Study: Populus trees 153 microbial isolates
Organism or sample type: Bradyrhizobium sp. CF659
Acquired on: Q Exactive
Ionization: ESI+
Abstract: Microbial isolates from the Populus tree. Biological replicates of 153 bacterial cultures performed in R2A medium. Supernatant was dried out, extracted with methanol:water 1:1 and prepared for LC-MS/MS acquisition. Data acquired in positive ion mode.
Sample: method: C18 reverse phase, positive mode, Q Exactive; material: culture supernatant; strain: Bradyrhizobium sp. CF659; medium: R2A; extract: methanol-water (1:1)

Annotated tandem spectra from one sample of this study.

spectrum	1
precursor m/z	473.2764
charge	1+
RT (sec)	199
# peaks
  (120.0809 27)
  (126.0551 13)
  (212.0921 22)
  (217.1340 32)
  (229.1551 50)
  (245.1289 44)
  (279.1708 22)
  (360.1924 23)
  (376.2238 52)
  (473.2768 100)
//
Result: Ion C25H37N4O5+, likely [M+H]+ of C25H36N4O5; structure open. Likely class: Polypeptides.
Peak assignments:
126.0551 = C6H8NO2+
212.0921 = C10H14NO4+
217.1340 = C13H17N2O+
229.1551 = C11H21N2O3+
245.1289 = C14H17N2O2+
279.1708 = C15H23N2O3+ (C10H14N2O2 lost)
360.1924 = C19H26N3O4+ (C6H11NO lost)
376.2238 = C20H30N3O4+ (C5H7NO lost)
473.2768 = precursor

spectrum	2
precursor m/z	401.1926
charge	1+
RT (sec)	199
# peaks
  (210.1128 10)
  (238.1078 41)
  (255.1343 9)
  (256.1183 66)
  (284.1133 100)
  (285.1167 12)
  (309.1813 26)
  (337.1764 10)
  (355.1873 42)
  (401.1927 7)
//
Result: Ion C18H29N2O8+, likely [M+H]+ of C18H28N2O8; structure open.
Peak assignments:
210.1128 = C11H16NO3+ (C7H13NO5 lost)
238.1078 = C12H16NO4+ (C6H13NO4 lost)
255.1343 = C12H19N2O4+ (C6H10O4 lost)
256.1183 = C12H18NO5+ (C6H11NO3 lost)
284.1133 = C13H18NO6+ (C5H11NO2 lost)
309.1813 = C16H25N2O4+ (C2H4O4 lost)
337.1764 = C17H25N2O5+ (CH2O2 + H2O lost)
355.1873 = C17H27N2O6+ (CH2O2 lost)
401.1927 = precursor

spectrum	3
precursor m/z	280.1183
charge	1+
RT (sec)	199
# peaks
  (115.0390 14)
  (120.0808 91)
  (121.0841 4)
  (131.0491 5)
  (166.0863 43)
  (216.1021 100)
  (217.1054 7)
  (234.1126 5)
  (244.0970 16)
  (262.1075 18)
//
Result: Ion C14H18NO5+, likely [M+H]+ of C14H17NO5; structure open. Likely class: Carboxylic acids and derivatives.
Peak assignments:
115.0390 = C5H7O3+ (C9H11NO2 lost)
131.0491 = C9H7O+ (C5H11NO4 lost)
166.0863 = C9H12NO2+ (C5H6O3 lost)
216.1021 = C13H14NO2+ (CH2O2 + H2O lost)
234.1126 = C13H16NO3+ (CH2O2 lost)
244.0970 = C14H14NO3+ (2 H2O lost)
262.1075 = C14H16NO4+ (H2O lost)
Candidates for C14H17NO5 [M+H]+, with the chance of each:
5-[[(1S)-1-carboxy-2-phenylethyl]amino]-5-oxopentanoic acid, O=C(O)CCCC(=O)NC(Cc1ccccc1)C(=O)O 0.14
CC(CC(=O)NC(Cc1ccccc1)C(=O)O)C(=O)O (in silico) 0.04
CC(CC(=O)O)C(=O)NC(Cc1ccccc1)C(=O)O (in silico) 0.04
not listed 0.78

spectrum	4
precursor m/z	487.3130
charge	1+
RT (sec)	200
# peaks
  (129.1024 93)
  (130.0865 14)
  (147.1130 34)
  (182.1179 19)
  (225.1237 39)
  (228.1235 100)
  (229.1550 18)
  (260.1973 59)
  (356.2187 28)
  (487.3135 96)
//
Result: Ion C23H43N4O7+, likely [M+H]+ of C23H42N4O7; structure open.
Peak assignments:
130.0865 = C6H12NO2+
147.1130 = C6H15N2O2+
182.1179 = C10H16NO2+
225.1237 = C11H17N2O3+
228.1235 = C11H18NO4+
229.1550 = C11H21N2O3+
260.1973 = C12H26N3O3+
356.2187 = C17H30N3O5+ (C6H13NO2 lost)
487.3135 = precursor

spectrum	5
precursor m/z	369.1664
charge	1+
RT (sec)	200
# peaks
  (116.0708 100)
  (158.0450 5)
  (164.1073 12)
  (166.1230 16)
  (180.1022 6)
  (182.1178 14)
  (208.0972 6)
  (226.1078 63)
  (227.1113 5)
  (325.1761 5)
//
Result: Ion C17H25N2O7+, likely [M+H]+ of C17H24N2O7; structure open. Likely class: Carboxylic acids and derivatives.
Peak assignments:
116.0708 = C5H10NO2+
158.0450 = C6H8NO4+
164.1073 = C10H14NO+
166.1230 = C10H16NO+
180.1022 = C10H14NO2+ (C7H11NO5 lost)
182.1178 = C10H16NO2+ (C7H9NO5 lost)
208.0972 = C11H14NO3+ (C6H11NO4 lost)
226.1078 = C11H16NO4+ (C6H9NO3 lost)
325.1761 = C16H25N2O5+ (CO2 lost)

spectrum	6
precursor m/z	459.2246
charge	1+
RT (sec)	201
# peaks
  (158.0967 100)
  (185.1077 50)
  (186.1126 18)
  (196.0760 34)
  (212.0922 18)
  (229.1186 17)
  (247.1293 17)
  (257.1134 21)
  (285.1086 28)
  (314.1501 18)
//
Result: Ion C23H31N4O6+, likely [M+H]+ of C23H30N4O6; structure open. Likely class: Carboxylic acids and derivatives.
Peak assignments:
158.0967 = C11H12N+
185.1077 = C12H13N2+
196.0760 = C13H10NO+
212.0922 = C10H14NO4+
229.1186 = C10H17N2O4+
247.1293 = C10H19N2O5+
257.1134 = C11H17N2O5+
285.1086 = C12H17N2O6+ (C11H14N2 lost)
314.1501 = C17H20N3O3+ (C6H11NO3 lost)

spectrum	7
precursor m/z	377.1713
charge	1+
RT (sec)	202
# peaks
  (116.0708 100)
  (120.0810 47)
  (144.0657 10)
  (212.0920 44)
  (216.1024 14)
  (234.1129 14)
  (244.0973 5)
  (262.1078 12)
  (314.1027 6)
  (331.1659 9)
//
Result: Ion C19H25N2O6+, likely [M+H]+ of C19H24N2O6; structure open. Likely class: Carboxylic acids and derivatives.
Peak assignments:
116.0708 = C5H10NO2+
144.0657 = C6H10NO3+
212.0920 = C10H14NO4+ (C9H11NO2 lost)
216.1024 = C13H14NO2+ (C6H11NO4 lost)
234.1129 = C13H16NO3+ (C6H9NO3 lost)
244.0973 = C14H14NO3+ (C5H11NO3 lost)
262.1078 = C14H16NO4+ (C5H9NO2 lost)
314.1027 = C17H16NO5+ (C2H9NO lost)
331.1659 = C18H23N2O4+ (CH2O2 lost)

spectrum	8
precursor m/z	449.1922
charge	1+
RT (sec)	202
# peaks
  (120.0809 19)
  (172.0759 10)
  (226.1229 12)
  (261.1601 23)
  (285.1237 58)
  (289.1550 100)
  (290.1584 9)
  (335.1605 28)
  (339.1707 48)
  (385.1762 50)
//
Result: Ion C22H29N2O8+, likely [M+H]+ of C22H28N2O8; structure open.
Peak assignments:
172.0759 = C11H10NO+
226.1229 = C15H16NO+
261.1601 = C15H21N2O2+ (C7H8O6 lost)
285.1237 = C16H17N2O3+ (C6H12O5 lost)
289.1550 = C16H21N2O3+ (C6H8O5 lost)
335.1605 = C17H23N2O5+ (C5H6O3 lost)
339.1707 = C20H23N2O3+ (C2H6O5 lost)
385.1762 = C21H25N2O5+ (CH2O2 + H2O lost)

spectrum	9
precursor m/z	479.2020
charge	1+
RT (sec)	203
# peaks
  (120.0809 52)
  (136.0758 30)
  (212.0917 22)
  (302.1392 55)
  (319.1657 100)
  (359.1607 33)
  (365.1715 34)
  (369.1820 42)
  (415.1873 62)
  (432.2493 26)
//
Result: Ion C23H31N2O9+, likely [M+H]+ of C23H30N2O9; structure open.
Peak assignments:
136.0758 = C8H10NO+
212.0917 = C10H14NO4+
302.1392 = C17H20NO4+ (C6H11NO5 lost)
319.1657 = C17H23N2O4+ (C6H8O5 lost)
359.1607 = C19H23N2O5+ (C4H8O4 lost)
365.1715 = C18H25N2O6+ (C5H6O3 lost)
369.1820 = C21H25N2O4+ (C2H6O5 lost)
415.1873 = C22H27N2O6+ (CH2O2 + H2O lost)

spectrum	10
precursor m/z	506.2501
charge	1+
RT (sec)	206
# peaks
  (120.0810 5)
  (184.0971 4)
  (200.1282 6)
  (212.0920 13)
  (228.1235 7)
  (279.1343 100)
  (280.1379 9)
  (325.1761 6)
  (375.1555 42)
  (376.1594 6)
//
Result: Ion C25H36N3O8+, likely [M+H]+ of C25H35N3O8; structure open.
Peak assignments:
184.0971 = C9H14NO3+
200.1282 = C10H18NO3+
212.0920 = C10H14NO4+
228.1235 = C11H18NO4+
279.1343 = C14H19N2O4+
325.1761 = C16H25N2O5+ (C9H11NO3 lost)
375.1555 = C19H23N2O6+ (C6H13NO2 lost)

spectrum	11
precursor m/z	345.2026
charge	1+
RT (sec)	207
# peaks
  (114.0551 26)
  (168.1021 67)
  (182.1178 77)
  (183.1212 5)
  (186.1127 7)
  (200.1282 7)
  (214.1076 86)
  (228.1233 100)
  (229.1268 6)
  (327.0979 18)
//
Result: Ion C16H29N2O6+, likely [M+H]+ of C16H28N2O6; structure open. Likely class: Carboxylic acids and derivatives.
Peak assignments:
114.0551 = C5H8NO2+
168.1021 = C9H14NO2+ (C7H15NO4 lost)
182.1178 = C10H16NO2+ (C6H13NO4 lost)
186.1127 = C9H16NO3+ (C7H13NO3 lost)
200.1282 = C10H18NO3+ (C6H11NO3 lost)
214.1076 = C10H16NO4+ (C6H13NO2 lost)
228.1233 = C11H18NO4+ (C5H11NO2 lost)

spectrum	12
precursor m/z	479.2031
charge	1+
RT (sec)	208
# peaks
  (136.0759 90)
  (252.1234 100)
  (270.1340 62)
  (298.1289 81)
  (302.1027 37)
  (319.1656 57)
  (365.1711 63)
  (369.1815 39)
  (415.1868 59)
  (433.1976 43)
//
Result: Ion C23H31N2O9+, likely [M+H]+ of C23H30N2O9; structure open. Likely class: Carboxylic acids and derivatives.
Peak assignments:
136.0759 = C8H10NO+
252.1234 = C13H18NO4+
270.1340 = C13H20NO5+
298.1289 = C14H20NO6+ (C9H11NO3 lost)
302.1027 = C16H16NO5+ (C7H15NO4 lost)
319.1656 = C17H23N2O4+ (C6H8O5 lost)
365.1711 = C18H25N2O6+ (C5H6O3 lost)
369.1815 = C21H25N2O4+ (C2H6O5 lost)
415.1868 = C22H27N2O6+ (CH2O2 + H2O lost)
433.1976 = C22H29N2O7+ (CH2O2 lost)

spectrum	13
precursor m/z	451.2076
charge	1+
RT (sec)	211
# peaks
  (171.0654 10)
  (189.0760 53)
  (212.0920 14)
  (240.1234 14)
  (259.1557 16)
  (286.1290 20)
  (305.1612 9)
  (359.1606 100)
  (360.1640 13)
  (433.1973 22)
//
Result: Ion C22H31N2O8+, likely [M+H]+ of C22H30N2O8; structure open. Likely class: Carboxylic acids and derivatives.
Peak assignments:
171.0654 = C8H11O4+
189.0760 = C8H13O5+
212.0920 = C10H14NO4+
240.1234 = C12H18NO4+
259.1557 = C16H21NO2+•
286.1290 = C13H20NO6+ (C9H11NO2 lost)
359.1606 = C19H23N2O5+ (C3H8O3 lost)
433.1973 = C22H29N2O7+ (H2O lost)

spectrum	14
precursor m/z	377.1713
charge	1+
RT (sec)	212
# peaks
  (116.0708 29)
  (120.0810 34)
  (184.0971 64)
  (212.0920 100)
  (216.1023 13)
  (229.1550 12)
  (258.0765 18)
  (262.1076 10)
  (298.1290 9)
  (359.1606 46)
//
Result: Ion C19H25N2O6+, likely [M+H]+ of C19H24N2O6; structure open.
Peak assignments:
116.0708 = C5H10NO2+
184.0971 = C9H14NO3+ (C10H11NO3 lost)
212.0920 = C10H14NO4+ (C9H11NO2 lost)
216.1023 = C13H14NO2+ (C6H11NO4 lost)
229.1550 = C11H21N2O3+ (C8H4O3 lost)
258.0765 = C14H12NO4+ (C5H13NO2 lost)
262.1076 = C14H16NO4+ (C5H9NO2 lost)
298.1290 = C14H20NO6+ (C5H5N lost)
359.1606 = C19H23N2O5+ (H2O lost)

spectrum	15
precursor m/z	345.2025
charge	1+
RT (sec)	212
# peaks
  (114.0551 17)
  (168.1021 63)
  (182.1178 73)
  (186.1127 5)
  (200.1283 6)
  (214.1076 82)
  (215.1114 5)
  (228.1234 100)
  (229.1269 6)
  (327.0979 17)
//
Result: Ion C16H29N2O6+, likely [M+H]+ of C16H28N2O6; structure open. Likely class: Carboxylic acids and derivatives.
Peak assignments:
114.0551 = C5H8NO2+
168.1021 = C9H14NO2+ (C7H15NO4 lost)
182.1178 = C10H16NO2+ (C6H13NO4 lost)
186.1127 = C9H16NO3+ (C7H13NO3 lost)
200.1283 = C10H18NO3+ (C6H11NO3 lost)
214.1076 = C10H16NO4+ (C6H13NO2 lost)
228.1234 = C11H18NO4+ (C5H11NO2 lost)

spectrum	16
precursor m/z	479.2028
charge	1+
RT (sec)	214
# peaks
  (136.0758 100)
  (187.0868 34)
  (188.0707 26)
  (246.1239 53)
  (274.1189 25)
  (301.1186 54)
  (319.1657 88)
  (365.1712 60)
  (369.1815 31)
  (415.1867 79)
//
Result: Ion C23H31N2O9+, likely [M+H]+ of C23H30N2O9; structure open. Likely class: Carboxylic acids and derivatives.
Peak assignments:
136.0758 = C8H10NO+
187.0868 = C11H11N2O+
188.0707 = C11H10NO2+
274.1189 = C16H18O4+•
301.1186 = C16H17N2O4+ (C7H14O5 lost)
319.1657 = C17H23N2O4+ (C6H8O5 lost)
365.1712 = C18H25N2O6+ (C5H6O3 lost)
369.1815 = C21H25N2O4+ (C2H6O5 lost)
415.1867 = C22H27N2O6+ (CH2O2 + H2O lost)

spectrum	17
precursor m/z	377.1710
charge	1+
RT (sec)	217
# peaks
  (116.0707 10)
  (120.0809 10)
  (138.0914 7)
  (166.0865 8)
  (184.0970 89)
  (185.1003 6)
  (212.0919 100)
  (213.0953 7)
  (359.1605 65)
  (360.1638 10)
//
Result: Ion C19H25N2O6+, likely [M+H]+ of C19H24N2O6; structure open. Likely class: Carboxylic acids and derivatives.
Peak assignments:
116.0707 = C5H10NO2+
138.0914 = C8H12NO+
166.0865 = C9H12NO2+
184.0970 = C9H14NO3+ (C10H11NO3 lost)
212.0919 = C10H14NO4+ (C9H11NO2 lost)
359.1605 = C19H23N2O5+ (H2O lost)
Candidates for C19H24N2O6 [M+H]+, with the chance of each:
O=C(O)CCCC(=O)N1CCCC1C(=O)NC(Cc1ccccc1)C(=O)O (in silico) 0.16
not listed 0.84

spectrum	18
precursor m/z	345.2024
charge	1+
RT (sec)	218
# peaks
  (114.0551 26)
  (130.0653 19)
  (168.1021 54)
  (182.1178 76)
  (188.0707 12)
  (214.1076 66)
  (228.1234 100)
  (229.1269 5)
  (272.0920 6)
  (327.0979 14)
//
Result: Ion C16H29N2O6+, likely [M+H]+ of C16H28N2O6; structure open. Likely class: Carboxylic acids and derivatives.
Peak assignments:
114.0551 = C5H8NO2+
130.0653 = C9H8N+
168.1021 = C9H14NO2+ (C7H15NO4 lost)
182.1178 = C10H16NO2+ (C6H13NO4 lost)
188.0707 = C11H10NO2+ (C5H19NO4 lost)
214.1076 = C10H16NO4+ (C6H13NO2 lost)
228.1234 = C11H18NO4+ (C5H11NO2 lost)

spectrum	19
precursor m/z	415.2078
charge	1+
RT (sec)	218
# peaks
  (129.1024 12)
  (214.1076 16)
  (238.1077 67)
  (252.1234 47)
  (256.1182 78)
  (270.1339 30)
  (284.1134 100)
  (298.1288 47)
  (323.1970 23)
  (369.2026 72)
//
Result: Ion C19H31N2O8+, likely [M+H]+ of C19H30N2O8; structure open.
Peak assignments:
214.1076 = C10H16NO4+
238.1077 = C12H16NO4+ (C7H15NO4 lost)
252.1234 = C13H18NO4+ (C6H13NO4 lost)
256.1182 = C12H18NO5+ (C7H13NO3 lost)
270.1339 = C13H20NO5+ (C6H11NO3 lost)
284.1134 = C13H18NO6+ (C6H13NO2 lost)
298.1288 = C14H20NO6+ (C5H11NO2 lost)
323.1970 = C17H27N2O4+ (C2H4O4 lost)
369.2026 = C18H29N2O6+ (CH2O2 lost)

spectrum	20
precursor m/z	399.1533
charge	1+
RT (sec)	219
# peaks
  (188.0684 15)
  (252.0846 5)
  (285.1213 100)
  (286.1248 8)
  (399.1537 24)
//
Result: Ion C19H24N2NaO6+, likely [M+Na]+ of C19H24N2O6; structure open.
Peak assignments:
188.0684 = C9H11NNaO2+
252.0846 = C10H15NNaO5+ (C9H9NO lost)
285.1213 = C14H18N2NaO3+ (C5H6O3 lost)
399.1537 = precursor

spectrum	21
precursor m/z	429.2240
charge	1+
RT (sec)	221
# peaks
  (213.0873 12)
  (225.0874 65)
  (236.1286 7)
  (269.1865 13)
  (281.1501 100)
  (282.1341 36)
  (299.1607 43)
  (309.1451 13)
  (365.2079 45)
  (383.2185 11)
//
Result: Ion C20H33N2O8+, likely [M+H]+ of C20H32N2O8; structure open.
Peak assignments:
213.0873 = C9H13N2O4+
225.0874 = C10H13N2O4+
236.1286 = C13H18NO3+ (C7H15NO5 lost)
269.1865 = C14H25N2O3+ (C6H8O5 lost)
281.1501 = C14H21N2O4+ (C6H12O4 lost)
282.1341 = C14H20NO5+ (C6H13NO3 lost)
299.1607 = C14H23N2O5+ (C6H10O3 lost)
309.1451 = C15H21N2O5+ (C5H12O3 lost)
365.2079 = C19H29N2O5+ (CH2O2 + H2O lost)
383.2185 = C19H31N2O6+ (CH2O2 lost)

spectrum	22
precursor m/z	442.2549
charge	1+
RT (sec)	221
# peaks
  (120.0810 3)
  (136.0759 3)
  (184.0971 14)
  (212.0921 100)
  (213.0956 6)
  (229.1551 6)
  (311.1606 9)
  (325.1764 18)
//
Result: Ion C21H36N3O7+, likely [M+H]+ of C21H35N3O7; structure open. Likely class: Carboxylic acids and derivatives.
Peak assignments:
184.0971 = C9H14NO3+
212.0921 = C10H14NO4+
229.1551 = C11H21N2O3+
311.1606 = C15H23N2O5+ (C6H13NO2 lost)
325.1764 = C16H25N2O5+ (C5H11NO2 lost)

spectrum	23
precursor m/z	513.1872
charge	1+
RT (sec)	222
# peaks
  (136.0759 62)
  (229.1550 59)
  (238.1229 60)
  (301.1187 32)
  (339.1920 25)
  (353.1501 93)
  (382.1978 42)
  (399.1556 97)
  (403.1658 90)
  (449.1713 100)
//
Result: Ion C26H29N2O9+, likely [M+H]+ of C26H28N2O9; structure open. Likely class: Carboxylic acids and derivatives.
Peak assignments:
136.0759 = C8H10NO+
229.1550 = C11H21N2O3+
238.1229 = C16H16NO+
301.1187 = C16H17N2O4+
353.1501 = C20H21N2O4+ (C6H8O5 lost)
399.1556 = C21H23N2O6+ (C5H6O3 lost)
403.1658 = C24H23N2O4+ (C2H6O5 lost)
449.1713 = C25H25N2O6+ (CH2O2 + H2O lost)

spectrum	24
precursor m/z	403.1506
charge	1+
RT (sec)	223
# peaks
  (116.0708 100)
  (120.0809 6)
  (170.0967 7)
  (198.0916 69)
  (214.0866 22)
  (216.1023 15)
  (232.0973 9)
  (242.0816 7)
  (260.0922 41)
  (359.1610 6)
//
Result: Ion C20H23N2O7+, likely [M+H]+ of C20H22N2O7; structure open. Likely class: Carboxylic acids and derivatives.
Peak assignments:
116.0708 = C5H10NO2+
170.0967 = C12H12N+
198.0916 = C13H12NO+
214.0866 = C13H12NO2+ (C7H11NO5 lost)
216.1023 = C13H14NO2+ (C7H9NO5 lost)
232.0973 = C13H14NO3+ (C7H9NO4 lost)
242.0816 = C14H12NO3+ (C6H11NO4 lost)
260.0922 = C14H14NO4+ (C6H9NO3 lost)
359.1610 = C19H23N2O5+ (CO2 lost)

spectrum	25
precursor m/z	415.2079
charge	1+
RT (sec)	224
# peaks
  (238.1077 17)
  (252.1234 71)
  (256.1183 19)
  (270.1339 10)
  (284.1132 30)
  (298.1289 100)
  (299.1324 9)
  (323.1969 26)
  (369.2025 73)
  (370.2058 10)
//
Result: Ion C19H31N2O8+, likely [M+H]+ of C19H30N2O8; structure open.
Peak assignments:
238.1077 = C12H16NO4+ (C7H15NO4 lost)
252.1234 = C13H18NO4+ (C6H13NO4 lost)
256.1183 = C12H18NO5+ (C7H13NO3 lost)
270.1339 = C13H20NO5+ (C6H11NO3 lost)
284.1132 = C13H18NO6+ (C6H13NO2 lost)
298.1289 = C14H20NO6+ (C5H11NO2 lost)
323.1969 = C17H27N2O4+ (C2H4O4 lost)
369.2025 = C18H29N2O6+ (CH2O2 lost)

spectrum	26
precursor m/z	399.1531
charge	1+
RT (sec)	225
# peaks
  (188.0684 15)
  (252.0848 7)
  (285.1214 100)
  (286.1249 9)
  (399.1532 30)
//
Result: Ion C19H24N2NaO6+, likely [M+Na]+ of C19H24N2O6; structure open.
Peak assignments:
188.0684 = C9H11NNaO2+
252.0848 = C10H15NNaO5+ (C9H9NO lost)
285.1214 = C14H18N2NaO3+ (C5H6O3 lost)
399.1532 = precursor

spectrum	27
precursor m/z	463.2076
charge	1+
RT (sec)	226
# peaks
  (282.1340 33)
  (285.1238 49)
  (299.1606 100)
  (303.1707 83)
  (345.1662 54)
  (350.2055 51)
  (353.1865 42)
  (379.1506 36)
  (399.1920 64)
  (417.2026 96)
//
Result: Ion C23H31N2O8+, likely [M+H]+ of C23H30N2O8; structure open. Likely class: Carboxylic acids and derivatives.
Peak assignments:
282.1340 = C14H20NO5+ (C9H11NO3 lost)
285.1238 = C16H17N2O3+ (C7H14O5 lost)
299.1606 = C14H23N2O5+ (C9H8O3 lost)
303.1707 = C17H23N2O3+ (C6H8O5 lost)
345.1662 = C15H25N2O7+ (C8H6O lost)
353.1865 = C21H25N2O3+ (C2H6O5 lost)
379.1506 = C18H23N2O7+ (C5H8O lost)
399.1920 = C22H27N2O5+ (CH2O2 + H2O lost)
417.2026 = C22H29N2O6+ (CH2O2 lost)

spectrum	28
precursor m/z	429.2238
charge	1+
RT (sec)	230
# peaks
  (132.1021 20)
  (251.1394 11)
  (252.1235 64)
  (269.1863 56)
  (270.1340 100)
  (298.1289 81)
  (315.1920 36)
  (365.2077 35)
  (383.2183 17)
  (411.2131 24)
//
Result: Ion C20H33N2O8+, likely [M+H]+ of C20H32N2O8; structure open. Likely class: Carboxylic acids and derivatives.
Peak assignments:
132.1021 = C6H14NO2+
251.1394 = C13H19N2O3+ (C7H14O5 lost)
252.1235 = C13H18NO4+ (C7H15NO4 lost)
269.1863 = C14H25N2O3+ (C6H8O5 lost)
270.1340 = C13H20NO5+ (C7H13NO3 lost)
298.1289 = C14H20NO6+ (C6H13NO2 lost)
315.1920 = C15H27N2O5+ (C5H6O3 lost)
365.2077 = C19H29N2O5+ (CH2O2 + H2O lost)
383.2183 = C19H31N2O6+ (CH2O2 lost)
411.2131 = C20H31N2O7+ (H2O lost)

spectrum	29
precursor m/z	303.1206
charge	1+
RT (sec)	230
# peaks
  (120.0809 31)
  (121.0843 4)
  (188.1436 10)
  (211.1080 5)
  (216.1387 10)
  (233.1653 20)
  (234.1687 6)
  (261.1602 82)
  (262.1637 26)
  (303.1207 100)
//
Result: Unassigned.

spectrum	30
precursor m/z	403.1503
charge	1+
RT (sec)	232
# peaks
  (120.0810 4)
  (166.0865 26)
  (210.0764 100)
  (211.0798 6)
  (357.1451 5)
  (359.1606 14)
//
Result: Ion C20H23N2O7+, likely [M+H]+ of C20H22N2O7; structure open. Likely class: Carboxylic acids and derivatives.
Peak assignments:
166.0865 = C9H12NO2+
210.0764 = C10H12NO4+ (C10H11NO3 lost)
357.1451 = C19H21N2O5+ (CH2O2 lost)
359.1606 = C19H23N2O5+ (CO2 lost)

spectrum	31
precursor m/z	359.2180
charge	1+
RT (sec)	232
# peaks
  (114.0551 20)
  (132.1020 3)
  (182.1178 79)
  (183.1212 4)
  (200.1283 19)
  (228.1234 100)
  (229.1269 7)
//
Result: Ion C17H31N2O6+, likely [M+H]+ of C17H30N2O6; structure open. Likely class: Carboxylic acids and derivatives.
Peak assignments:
114.0551 = C5H8NO2+
182.1178 = C10H16NO2+ (C7H15NO4 lost)
200.1283 = C10H18NO3+ (C7H13NO3 lost)
228.1234 = C11H18NO4+ (C6H13NO2 lost)

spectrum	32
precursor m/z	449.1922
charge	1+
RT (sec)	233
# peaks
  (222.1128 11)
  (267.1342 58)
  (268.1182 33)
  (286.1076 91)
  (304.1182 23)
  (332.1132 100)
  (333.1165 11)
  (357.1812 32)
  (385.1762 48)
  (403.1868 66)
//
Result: Ion C22H29N2O8+, likely [M+H]+ of C22H28N2O8; structure open. Likely class: Carboxylic acids and derivatives.
Peak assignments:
222.1128 = C12H16NO3+
267.1342 = C13H19N2O4+ (C9H10O4 lost)
268.1182 = C13H18NO5+ (C9H11NO3 lost)
286.1076 = C16H16NO4+ (C6H13NO4 lost)
304.1182 = C16H18NO5+ (C6H11NO3 lost)
332.1132 = C17H18NO6+ (C5H11NO2 lost)
357.1812 = C20H25N2O4+ (C2H4O4 lost)
385.1762 = C21H25N2O5+ (CH2O2 + H2O lost)
403.1868 = C21H27N2O6+ (CH2O2 lost)

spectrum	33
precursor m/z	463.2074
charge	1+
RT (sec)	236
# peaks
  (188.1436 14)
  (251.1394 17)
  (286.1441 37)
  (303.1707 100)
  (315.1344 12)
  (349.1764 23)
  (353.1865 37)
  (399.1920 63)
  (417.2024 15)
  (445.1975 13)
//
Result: Ion C23H31N2O8+, likely [M+H]+ of C23H30N2O8; structure open. Likely class: Carboxylic acids and derivatives.
Peak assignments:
188.1436 = C13H18N+
251.1394 = C13H19N2O3+
286.1441 = C17H20NO3+ (C6H11NO5 lost)
303.1707 = C17H23N2O3+ (C6H8O5 lost)
315.1344 = C17H19N2O4+ (C6H12O4 lost)
349.1764 = C18H25N2O5+ (C5H6O3 lost)
353.1865 = C21H25N2O3+ (C2H6O5 lost)
399.1920 = C22H27N2O5+ (CH2O2 + H2O lost)
417.2024 = C22H29N2O6+ (CH2O2 lost)
445.1975 = C23H29N2O7+ (H2O lost)

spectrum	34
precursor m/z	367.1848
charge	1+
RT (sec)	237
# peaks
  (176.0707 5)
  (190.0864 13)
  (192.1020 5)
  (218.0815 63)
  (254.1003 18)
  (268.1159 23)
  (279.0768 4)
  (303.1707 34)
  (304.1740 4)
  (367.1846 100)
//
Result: Unknown.

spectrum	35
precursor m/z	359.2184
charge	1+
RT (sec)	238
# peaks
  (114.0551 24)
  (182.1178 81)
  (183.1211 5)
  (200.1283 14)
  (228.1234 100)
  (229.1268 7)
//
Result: Ion C17H31N2O6+, likely [M+H]+ of C17H30N2O6; structure open. Likely class: Carboxylic acids and derivatives.
Peak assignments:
114.0551 = C5H8NO2+
182.1178 = C10H16NO2+ (C7H15NO4 lost)
200.1283 = C10H18NO3+ (C7H13NO3 lost)
228.1234 = C11H18NO4+ (C6H13NO2 lost)

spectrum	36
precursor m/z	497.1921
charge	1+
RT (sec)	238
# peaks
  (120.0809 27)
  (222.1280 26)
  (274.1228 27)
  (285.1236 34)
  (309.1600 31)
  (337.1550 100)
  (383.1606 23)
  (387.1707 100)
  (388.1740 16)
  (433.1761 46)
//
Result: The ion is C26H29N2O8+. Likely class: Carboxylic acids and derivatives.
Peak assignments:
222.1280 = C16H16N+
274.1228 = C19H16NO+
285.1236 = C16H17N2O3+
309.1600 = C19H21N2O2+ (C7H8O6 lost)
337.1550 = C20H21N2O3+ (C6H8O5 lost)
383.1606 = C21H23N2O5+ (C5H6O3 lost)
387.1707 = C24H23N2O3+ (C2H6O5 lost)
433.1761 = C25H25N2O5+ (CH2O2 + H2O lost)

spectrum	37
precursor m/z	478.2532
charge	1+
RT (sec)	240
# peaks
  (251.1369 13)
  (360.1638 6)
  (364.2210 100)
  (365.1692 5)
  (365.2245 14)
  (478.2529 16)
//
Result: Ion C22H37N3NaO7+, likely [M+Na]+ of C22H37N3O7; structure open.
Peak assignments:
251.1369 = C11H20N2NaO3+
364.2210 = C17H31N3NaO4+ (C5H6O3 lost)
365.1692 = C16H26N2NaO6+ (C6H11NO lost)
478.2529 = precursor

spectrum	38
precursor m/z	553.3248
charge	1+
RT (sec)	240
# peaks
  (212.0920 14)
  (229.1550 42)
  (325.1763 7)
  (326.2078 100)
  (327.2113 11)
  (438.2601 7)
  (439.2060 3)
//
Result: Ion C27H45N4O8+, likely [M+H]+ of C27H44N4O8; structure open. Likely class: Polypeptides.
Peak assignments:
212.0920 = C10H14NO4+
229.1550 = C11H21N2O3+
325.1763 = C16H25N2O5+
326.2078 = C16H28N3O4+
438.2601 = C22H36N3O6+ (C5H9NO2 lost)
